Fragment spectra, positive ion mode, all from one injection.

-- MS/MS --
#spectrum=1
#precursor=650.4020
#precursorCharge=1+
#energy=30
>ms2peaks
86.096:0.03
102.092:0.03
184.073:1.00 C5H15NO4P+
-> Lipid PC 24:2;O2 (C32H61NO10P, [M]+); chains and positions are not fixed. RT = 227 s

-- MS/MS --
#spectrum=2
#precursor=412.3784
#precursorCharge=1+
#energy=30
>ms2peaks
59.060:0.22
88.112:0.12 C5H14N+
119.937:0.10
311.294:1.00 C20H39O2+
381.280:0.10
412.378:0.30 C25H50NO3+ (precursor)
-> The ion is C25H50NO3+. RT = 230 s.
Structure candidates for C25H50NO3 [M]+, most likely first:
16% 2-(4-methylmorpholin-4-ium-4-yl)ethyl octadecanoate, CCCCCCCCCCCCCCCCCC(=O)OCC[N+]1(C)CCOCC1
84% none of these

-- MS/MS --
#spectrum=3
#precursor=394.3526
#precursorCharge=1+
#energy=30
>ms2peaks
71.086:0.19 C5H11+
85.101:0.24 C6H13+
89.059:1.00
133.086:0.57
177.112:0.13
195.122:0.75 C8H19O5+
202.014:0.14
263.026:0.13
286.037:0.13
377.324:0.26
-> C21H48NO5+; most likely C21H44O5 as [M+NH4]+. No structure assigned. RT = 231 s.
Structure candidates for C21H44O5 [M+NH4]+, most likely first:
30% 2-[2-[2-(2-tridecoxyethoxy)ethoxy]ethoxy]ethanol, CCCCCCCCCCCCCOCCOCCOCCOCCO
5% 2-[2-[2-[2-(11-methyldodecoxy)ethoxy]ethoxy]ethoxy]ethanol, CC(C)CCCCCCCCCCOCCOCCOCCOCCO
65% none of these

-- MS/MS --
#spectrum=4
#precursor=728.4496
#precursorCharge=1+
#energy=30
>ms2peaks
77.951:0.03
86.097:0.04 C5H12N+
119.086:0.04
165.026:0.03
184.073:1.00
185.077:0.04
223.252:0.04
321.194:0.03
333.837:0.03
529.625:0.03
574.137:0.04
-> The ion is C36H68NNaO10P+. Class: Glycerophospholipids. This ion alone may not settle the call. RT = 233 s

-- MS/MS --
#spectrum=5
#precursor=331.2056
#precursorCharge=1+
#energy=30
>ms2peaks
119.085:0.17 C9H11+
145.101:0.06 C11H13+
197.133:0.06
211.194:0.02
214.214:0.02
225.129:0.03
231.803:0.02
249.282:0.02
298.171:0.07 C23H22+•
313.195:0.09 C24H25+ (H2O lost)
331.205:1.00 C24H27O+ (precursor)
-> C24H27O+; most likely C24H26O as [M+H]+. No structure assigned. RT = 244 s.
Structure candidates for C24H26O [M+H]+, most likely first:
28% 2,6-bis[(3,4-dimethylphenyl)methylidene]cyclohexan-1-one, Cc1ccc(C=C2CCCC(=Cc3ccc(C)c(C)c3)C2=O)cc1C
7% 2,6-bis[(2,4-dimethylphenyl)methylidene]cyclohexan-1-one, Cc1ccc(C=C2CCCC(=Cc3ccc(C)cc3C)C2=O)c(C)c1
5% Cc1cc(C)cc(C=C2CCCC(=Cc3cc(C)cc(C)c3)C2=O)c1 (in silico)
4% 2,6-bis[(2,5-dimethylphenyl)methylidene]cyclohexan-1-one, Cc1ccc(C)c(C=C2CCCC(=Cc3cc(C)ccc3C)C2=O)c1
56% none of these

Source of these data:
Organism: Caenorhabditis elegans
Acquired on: Thermo Orbitrap ID-X Tribrid
Study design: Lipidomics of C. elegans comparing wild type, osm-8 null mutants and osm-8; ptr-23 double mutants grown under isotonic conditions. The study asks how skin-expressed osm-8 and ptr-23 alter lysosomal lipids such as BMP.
This injection: method: positive mode lipidomics, C18; material: whole worms (day 1 adults); medium: NGM plates with OP50, 51 mM NaCl; genotype: osm-8(dr170) ptr-23(dr180) double mutant; time: day 1 adult
Title: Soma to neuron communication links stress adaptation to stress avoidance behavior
